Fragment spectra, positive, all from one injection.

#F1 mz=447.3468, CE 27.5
55.0551 | 17 C4H7+ / 57.0708 | 8 C4H9+ / 67.0550 | 6 C5H7+ / 69.0707 | 29 C5H9+ / 81.0706 | 15 C6H9+ / 83.0861 | 16 C6H11+ / 93.0705 | 7 C7H9+ / 95.0860 | 12 C7H11+ / 97.1017 | 9 C7H13+ / 109.1016 | 6 C8H13+ / 137.0597 | 13 C8H9O2+ / 151.0753 | 25 C9H11O2+ / 165.0547 | 9 C9H9O3+ / 165.0911 | 8 C10H13O2+ / 167.0704 | 100 C9H11O3+ / 189.0910 | 6 C12H13O2+ / 193.0862 | 6 C11H13O3+ / 205.0858 | 12 C12H13O3+ / 207.1016 | 10 C12H15O3+ / 219.1017 | 7 C13H15O3+ / 429.3367 | 14 C28H45O3+ (H2O lost) / 447.3468 | 21 C28H47O4+ precursor
Ion formula C28H47O4+; adduct and structure open.

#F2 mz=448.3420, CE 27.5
67.0552 | 28 C5H7+ / 81.0705 | 45 C6H9+ / 91.0547 | 21 C7H7+ / 93.0704 | 59 C7H9+ / 95.0860 | 61 C7H11+ / 105.0702 | 44 C8H9+ / 107.0859 | 72 C8H11+ / 109.1016 | 39 C8H13+ / 119.0858 | 45 C9H11+ / 121.1014 | 52 C9H13+ / 133.1014 | 53 C10H13+ / 135.1172 | 36 C10H15+ / 145.1013 | 45 C11H13+ / 147.1170 | 34 C11H15+ / 159.1170 | 41 C12H15+ / 161.1328 | 25 C12H17+ / 189.1637 | 23 C14H21+ / 241.1957 | 21 C18H25+ / 385.3106 | 25 C26H41O2+ (CH5NO2 lost) / 395.2946 | 65 C27H39O2+ (2 H2O + NH3 lost) / 413.3049 | 100 C27H41O3+ (H2O + NH3 lost) / 431.3166 | 49 C27H43O4+ (NH3 lost)
Ion formula C27H46NO4+; adduct and structure open. Likely class: Steroids and steroid derivatives.

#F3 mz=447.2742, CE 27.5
55.0551 | 36 C4H7+ / 67.0551 | 75 C5H7+ / 69.0707 | 25 C5H9+ / 79.0549 | 77 C6H7+ / 81.0342 | 95 C5H5O+ / 81.0706 | 55 C6H9+ / 83.0862 | 24 C6H11+ / 91.0548 | 56 C7H7+ / 93.0705 | 79 C7H9+ / 95.0497 | 42 C6H7O+ / 95.0860 | 26 C7H11+ / 97.1017 | 21 C7H13+ / 105.0704 | 43 C8H9+ / 107.0860 | 52 C8H11+ / 119.0857 | 28 C9H11+ / 121.1014 | 22 C9H13+ / 131.0858 | 26 C10H11+ / 135.1170 | 55 C10H15+ / 145.1013 | 24 C11H13+ / 157.1015 | 21 C12H13+ / 193.1224 | 39 C12H17O2+ / 447.2732 | 100 C26H39O6+ precursor
Ion formula C26H39O6+; adduct and structure open.

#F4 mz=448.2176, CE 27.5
71.0498 | 14 C4H7O+ / 79.0548 | 13 C6H7+ / 91.0549 | 19 C7H7+ / 93.0705 | 56 C7H9+ / 99.0446 | 58 C5H7O2+ / 105.0704 | 30 C8H9+ / 107.0861 | 20 C8H11+ / 119.0859 | 44 C9H11+ / 121.1015 | 75 C9H13+ / 131.0857 | 21 C10H11+ / 135.0805 | 14 C9H11O+ / 145.1012 | 100 C11H13+ / 159.1171 | 28 C12H15+ / 163.1117 | 37 C11H15O+ / 173.0963 | 47 C12H13O+ / 181.1224 | 94 C11H17O2+ / 187.1118 | 71 C13H15O+ / 191.1062 | 19 C12H15O2+ / 205.1225 | 87 C13H17O2+ / 215.1068 | 37 C14H15O2+ / 233.1171 | 32 C14H17O3+ / 251.1281 | 44 C14H19O4+ (C6H15NO6 lost)
C20H34NO10+; most likely C20H30O10 as [M+NH4]+. No structure assigned.

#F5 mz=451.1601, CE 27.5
67.0551 | 27 C5H7+ / 79.0549 | 28 C6H7+ / 81.0706 | 31 C6H9+ / 93.0704 | 27 C7H9+ / 95.0861 | 37 C7H11+ / 97.0653 | 61 C6H9O+ / 105.0704 | 37 C8H9+ / 107.0860 | 36 C8H11+ / 119.0860 | 51 C9H11+ / 121.1014 | 29 C9H13+ / 131.0856 | 25 C10H11+ / 133.1013 | 25 C10H13+ / 145.1013 | 45 C11H13+ / 147.1167 | 25 C11H15+ / 159.1170 | 40 C12H15+ / 163.0392 | 29 C9H7O3+ / 187.1481 | 25 C14H19+ / 189.0915 | 27 C12H13O2+ / 201.1636 | 29 C15H21+ / 215.0705 | 57 C13H11O3+ / 259.0970 | 100 C15H15O4+ (C7H12O6 lost) / 433.1492 | 25 C22H25O9+ (H2O lost)
Formula only (level 4): C22H26O10, [M+H]+.

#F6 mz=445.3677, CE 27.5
55.0551 | 17 C4H7+ / 57.0708 | 11 C4H9+ / 67.0551 | 8 C5H7+ / 69.0707 | 52 C5H9+ / 71.0864 | 7 C5H11+ / 81.0705 | 17 C6H9+ / 83.0862 | 26 C6H11+ / 95.0861 | 15 C7H11+ / 97.1018 | 12 C7H13+ / 107.0860 | 7 C8H11+ / 109.1016 | 10 C8H13+ / 111.1172 | 9 C8H15+ / 137.0963 | 9 C9H13O+ / 149.0963 | 11 C10H13O+ / 165.0912 | 100 C10H13O2+ / 177.0910 | 9 C11H13O2+ / 181.0862 | 7 C10H13O3+ / 191.1066 | 10 C12H15O2+ / 203.1070 | 9 C13H15O2+ / 205.1226 | 12 C13H17O2+ / 427.3587 | 16 C29H47O2+ (H2O lost) / 445.3733 | 6 C29H49O3+ precursor
Ion formula C29H49O3+; adduct and structure open. Likely class: Prenol lipids.

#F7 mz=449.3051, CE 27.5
81.0706 | 24 C6H9+ / 93.0704 | 21 C7H9+ / 95.0861 | 41 C7H11+ / 105.0703 | 26 C8H9+ / 107.0859 | 35 C8H11+ / 109.1016 | 20 C8H13+ / 119.0858 | 35 C9H11+ / 121.1014 | 19 C9H13+ / 131.0858 | 17 C10H11+ / 133.1013 | 25 C10H13+ / 135.1169 | 16 C10H15+ / 145.1012 | 38 C11H13+ / 147.1168 | 15 C11H15+ / 157.1012 | 18 C12H13+ / 159.1169 | 38 C12H15+ / 161.1324 | 14 C12H17+ / 173.1327 | 22 C13H17+ / 187.1482 | 15 C14H19+ / 189.1638 | 20 C14H21+ / 201.1637 | 40 C15H21+ / 403.2999 | 23 C29H39O+ (CH2O2 lost) / 449.3053 | 100 C30H41O3+ precursor
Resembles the [M+H-H2O]+ spectrum of enoxolone (CC1(C(=O)O)CCC2(C)CCC3(C)C(=CC(=O)C4C5(C)CCC(O)C(C)(C)C5CCC43C)C2C1, m/z 453.3363); the precursor differs by -H4. Ion formula C30H41O3+. The scaffold is a hypothesis.

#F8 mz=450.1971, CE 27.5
57.0344 | 25 C3H5O+ / 61.0292 | 7 C2H5O2+ / 69.0343 | 83 C4H5O+ / 73.0290 | 9 C3H5O2+ / 81.0342 | 7 C5H5O+ / 85.0291 | 78 C4H5O2+ / 87.0447 | 55 C4H7O2+ / 97.0289 | 62 C5H5O2+ / 115.0393 | 91 C5H7O3+ / 121.0651 | 46 C8H9O+ / 127.0390 | 12 C6H7O3+ / 133.0497 | 100 C5H9O4+ / 145.0496 | 16 C6H9O4+ / 145.0649 | 30 C10H9O+ / 150.0761 | 15 C5H12NO4+ / 163.0602 | 8 C6H11O5+ / 163.0754 | 20 C10H11O2+ / 175.0758 | 15 C11H11O2+ / 187.0754 | 20 C12H11O2+ / 205.0862 | 16 C12H13O3+ / 217.0855 | 19 C13H13O3+ / 235.0958 | 12
[M+NH4]+ of C19H28O11: osmanthuside H, OCC1(O)COC(OCC2OC(OCCc3ccc(O)cc3)C(O)C(O)C2O)C1O, or an isomer much like it. Likely class: Phenols.

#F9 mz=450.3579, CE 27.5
81.0706 | 23 C6H9+ / 93.0704 | 23 C7H9+ / 95.0861 | 35 C7H11+ / 99.0446 | 19 C5H7O2+ / 105.0704 | 23 C8H9+ / 107.0860 | 35 C8H11+ / 109.1016 | 19 C8H13+ / 119.0859 | 33 C9H11+ / 121.1015 | 30 C9H13+ / 133.1014 | 47 C10H13+ / 135.1171 | 23 C10H15+ / 145.1012 | 16 C11H13+ / 147.1169 | 40 C11H15+ / 159.1168 | 14 C12H15+ / 161.1326 | 13 C12H17+ / 189.1638 | 19 C14H21+ / 191.1795 | 39 C14H23+ / 193.1226 | 17 C12H17O2+ / 201.1637 | 13 C15H21+ / 207.1381 | 52 C13H19O2+ / 397.3102 | 100 C27H41O2+ (2 H2O + NH3 lost) / 415.3212 | 38 C27H43O3+ (H2O + NH3 lost)
Ion formula C27H48NO4+; adduct and structure open.

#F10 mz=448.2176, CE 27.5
81.0706 | 12 C6H9+ / 91.0548 | 13 C7H7+ / 93.0706 | 46 C7H9+ / 99.0446 | 48 C5H7O2+ / 105.0704 | 25 C8H9+ / 107.0859 | 16 C8H11+ / 119.0857 | 26 C9H11+ / 121.1015 | 62 C9H13+ / 131.0859 | 20 C10H11+ / 135.0805 | 19 C9H11O+ / 145.1013 | 88 C11H13+ / 159.1176 | 25 C12H15+ / 163.1120 | 35 C11H15O+ / 173.0963 | 38 C12H13O+ / 181.1224 | 100 C11H17O2+ / 187.1120 | 65 C13H15O+ / 191.1070 | 26 C12H15O2+ / 205.1224 | 90 C13H17O2+ / 215.1067 | 30 C14H15O2+ / 233.1174 | 34 C14H17O3+ / 251.1282 | 47 C14H19O4+ (C6H15NO6 lost) / 287.0551 | 37
C20H34NO10+; most likely C20H30O10 as [M+NH4]+. No structure assigned.

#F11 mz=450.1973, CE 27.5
57.0344 | 31 C3H5O+ / 59.0502 | 5 C3H7O+ / 69.0343 | 96 C4H5O+ / 70.0059 | 13 / 85.0291 | 74 C4H5O2+ / 87.0447 | 69 C4H7O2+ / 97.0290 | 77 C5H5O2+ / 115.0394 | 100 C5H7O3+ / 117.0705 | 9 C9H9+ / 121.0652 | 36 C8H9O+ / 127.0391 | 10 C6H7O3+ / 133.0497 | 99 C5H9O4+ / 145.0509 | 15 / 145.0650 | 41 C10H9O+ / 150.0760 | 13 C5H12NO4+ / 163.0618 | 5 / 163.0754 | 22 C10H11O2+ / 175.0755 | 17 C11H11O2+ / 187.0758 | 9 C12H11O2+ / 205.0861 | 7 C12H13O3+ / 217.0859 | 22 C13H13O3+ / 235.0968 | 7 C13H15O4+
[M+NH4]+ of C19H28O11: osmanthuside H, OCC1(O)COC(OCC2OC(OCCc3ccc(O)cc3)C(O)C(O)C2O)C1O, or an isomer much like it. Likely class: Phenols.

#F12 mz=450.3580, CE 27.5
81.0706 | 25 C6H9+ / 93.0704 | 26 C7H9+ / 95.0861 | 37 C7H11+ / 99.0445 | 25 C5H7O2+ / 105.0703 | 23 C8H9+ / 107.0861 | 33 C8H11+ / 109.1015 | 21 C8H13+ / 119.0858 | 37 C9H11+ / 121.1014 | 26 C9H13+ / 133.1013 | 55 C10H13+ / 135.1170 | 25 C10H15+ / 145.1015 | 19 C11H13+ / 147.1169 | 43 C11H15+ / 159.1169 | 15 C12H15+ / 161.1328 | 14 C12H17+ / 189.1273 | 15 C13H17O+ / 189.1638 | 14 C14H21+ / 191.1798 | 35 C14H23+ / 193.1227 | 16 C12H17O2+ / 207.1383 | 67 C13H19O2+ / 397.3104 | 100 C27H41O2+ (2 H2O + NH3 lost) / 415.3211 | 46 C27H43O3+ (H2O + NH3 lost)
Ion formula C27H48NO4+; adduct and structure open.

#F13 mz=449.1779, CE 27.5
61.0293 | 2 / 69.0342 | 3 / 81.0341 | 2 / 81.0706 | 2 / 85.0290 | 7 C4H5O2+ / 93.0705 | 1 / 97.0290 | 4 C5H5O2+ / 107.0861 | 2 / 119.0858 | 1 / 121.0286 | 2 / 121.1013 | 2 / 133.1012 | 6 C10H13+ / 137.0964 | 3 / 153.0185 | 2 / 165.0185 | 2 / 185.0421 | 1 / 191.1428 | 3 C13H19O+ / 213.0549 | 1 / 287.0552 | 71 / 287.1251 | 74 C15H20NaO4+ (C6H10O5 lost) / 288.1284 | 2 / 449.1785 | 100 C21H30NaO9+ precursor
C21H30NaO9+; most likely C21H30O9 as [M+Na]+. No structure assigned.

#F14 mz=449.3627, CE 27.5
53.0394 | 5 C4H5+ / 55.0551 | 12 C4H7+ / 67.0551 | 34 C5H7+ / 69.0707 | 12 C5H9+ / 79.0550 | 30 C6H7+ / 81.0706 | 32 C6H9+ / 83.0861 | 6 C6H11+ / 91.0548 | 31 C7H7+ / 93.0705 | 100 C7H9+ / 95.0501 | 7 C6H7O+ / 95.0861 | 28 C7H11+ / 105.0705 | 13 C8H9+ / 107.0860 | 100 C8H11+ / 109.1015 | 17 C8H13+ / 119.0859 | 11 C9H11+ / 121.1016 | 10 C9H13+ / 131.0858 | 5 C10H11+ / 133.1010 | 7 C10H13+ / 135.1170 | 86 C10H15+ / 145.1019 | 7 C11H13+ / 149.1322 | 5 C11H17+ / 159.1168 | 5 C12H15+
Ion formula C28H49O4+; adduct and structure open.

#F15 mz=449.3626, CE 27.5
55.0550 | 17 C4H7+ / 57.0708 | 26 C4H9+ / 67.0550 | 14 C5H7+ / 69.0707 | 33 C5H9+ / 71.0865 | 16 C5H11+ / 81.0704 | 20 C6H9+ / 83.0862 | 22 C6H11+ / 95.0860 | 21 C7H11+ / 97.1018 | 11 C7H13+ / 105.0704 | 12 C8H9+ / 111.0444 | 100 C6H7O2+ / 123.0443 | 20 C7H7O2+ / 125.0597 | 17 C7H9O2+ / 137.0598 | 20 C8H9O2+ / 153.0548 | 23 C8H9O3+ / 165.0547 | 64 C9H9O3+ / 183.0653 | 72 C9H11O4+ / 385.3455 | 19 / 403.3572 | 59 C27H47O2+ (CH2O2 lost) / 413.3422 | 11 C28H45O2+ (2 H2O lost) / 431.3519 | 46 C28H47O3+ (H2O lost) / 449.3629 | 33 C28H49O4+ precursor
Ion formula C28H49O4+; adduct and structure open.

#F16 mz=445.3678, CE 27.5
55.0551 | 3 C4H7+ / 57.0708 | 2 C4H9+ / 67.0551 | 5 C5H7+ / 69.0708 | 5 C5H9+ / 81.0706 | 7 C6H9+ / 83.0861 | 2 C6H11+ / 95.0862 | 5 C7H11+ / 97.1017 | 2 C7H13+ / 107.0859 | 2 C8H11+ / 109.1016 | 6 C8H13+ / 119.0859 | 3 C9H11+ / 122.0730 | 2 / 137.0963 | 11 C9H13O+ / 149.0961 | 2 C10H13O+ / 165.0912 | 100 C10H13O2+ / 166.0946 | 3 / 189.0905 | 2 / 203.1069 | 3 / 204.1114 | 2 / 205.1231 | 2 / 427.3573 | 2 / 445.3680 | 11 C29H49O3+ precursor
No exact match. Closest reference: alpha-TOCHOPHERYL ACETATE, CC(=O)Oc1c(C)c(C)c2c(c1C)CCC(C)(CCCC(C)CCCC(C)CCCC(C)C)O2 ([M+H]+ 473.3989), shifted by -28.0313 (-C2H4). Ion C29H49O3+, neutral C29H48O3. Likely change: C2H4 fewer (chain two carbons shorter). Treat the relationship as a lead only. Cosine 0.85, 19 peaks.

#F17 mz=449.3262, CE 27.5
55.0552 | 35 C4H7+ / 69.0707 | 41 C5H9+ / 81.0705 | 80 C6H9+ / 93.0704 | 77 C7H9+ / 95.0861 | 91 C7H11+ / 105.0703 | 55 C8H9+ / 107.0860 | 100 C8H11+ / 109.1014 | 56 C8H13+ / 119.0858 | 70 C9H11+ / 121.1014 | 75 C9H13+ / 123.1168 | 35 C9H15+ / 133.1013 | 64 C10H13+ / 135.1168 | 56 C10H15+ / 145.1013 | 35 C11H13+ / 147.1168 | 84 C11H15+ / 159.1171 | 41 C12H15+ / 221.1539 | 40 C14H21O2+ / 223.1690 | 35 C14H23O2+ / 249.1848 | 41 C16H25O2+ / 395.2951 | 58 / 413.3047 | 35 / 431.3157 | 35 C27H43O4+ (H2O lost)
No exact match. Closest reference: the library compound, CCOC(=O)CCC(C)C1CCC2C3CCC4CC(O)CCC4(C)C3CC(O)C12C ([M+H-H2O]+ 403.3207), shifted by +46.0055 (+CH2O2). Ion formula C27H45O5+. Treat the relationship as a lead only.

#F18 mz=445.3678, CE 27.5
69.0707 | 17 C5H9+ / 81.0707 | 22 C6H9+ / 93.0705 | 29 C7H9+ / 95.0861 | 36 C7H11+ / 105.0705 | 21 C8H9+ / 107.0860 | 47 C8H11+ / 109.1017 | 22 C8H13+ / 119.0859 | 24 C9H11+ / 121.1014 | 30 C9H13+ / 133.1013 | 20 C10H13+ / 135.1171 | 26 C10H15+ / 159.1169 | 18 C12H15+ / 161.1328 | 14 C12H17+ / 163.1482 | 29 C12H19+ / 181.1586 | 19 / 187.1484 | 14 C14H19+ / 201.1641 | 32 C15H21+ / 203.1796 | 27 C15H23+ / 219.1744 | 41 C15H23O+ / 237.1849 | 15 C15H25O2+ / 409.3467 | 100 C29H45O+ (2 H2O lost) / 427.3611 | 16
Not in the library, but it fragments like Allobetulin (CC1(C)CCC23CCC4(C)C(CCC5C6(C)CCC(O)C(C)(C)C6CCC54C)C2C1OC3) offset by +1.9793 = +O -CH2. So [M+H]+ of C29H48O3. The link is tentative.

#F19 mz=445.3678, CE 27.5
81.0706 | 18 C6H9+ / 93.0704 | 21 C7H9+ / 95.0861 | 30 C7H11+ / 105.0704 | 20 C8H9+ / 107.0860 | 27 C8H11+ / 109.1016 | 20 C8H13+ / 119.0858 | 33 C9H11+ / 121.1015 | 23 C9H13+ / 133.1013 | 43 C10H13+ / 135.1170 | 27 C10H15+ / 145.1013 | 17 C11H13+ / 147.1168 | 47 C11H15+ / 159.1171 | 13 C12H15+ / 161.1326 | 12 C12H17+ / 187.1485 | 14 C14H19+ / 189.1639 | 25 C14H21+ / 201.1639 | 14 C15H21+ / 203.1793 | 25 C15H23+ / 207.1745 | 23 C14H23O+ / 409.3467 | 22 / 427.3592 | 12 / 445.3686 | 100 C29H49O3+ precursor
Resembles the [M+H-H2O]+ spectrum of Protopanaxadiol (CC(C)=CCCC(C)(O)C1CCC2(C)C1C(O)CC1C3(C)CCC(O)C(C)(C)C3CCC12C, m/z 443.3884); the precursor differs by +O -CH2. That gives C29H49O3+. Treat the relationship as a lead only.

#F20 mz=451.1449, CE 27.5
61.0291 | 1 / 69.0342 | 2 / 85.0291 | 7 C4H5O2+ / 97.0289 | 2 / 127.0392 | 100 C6H7O3+ / 145.0493 | 2 / 289.0909 | 2
Ion formula C18H27O13+; adduct and structure open.

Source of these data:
Organism listed for the study: Ilex latifolia
MS platform: Q Exactive
Dataset: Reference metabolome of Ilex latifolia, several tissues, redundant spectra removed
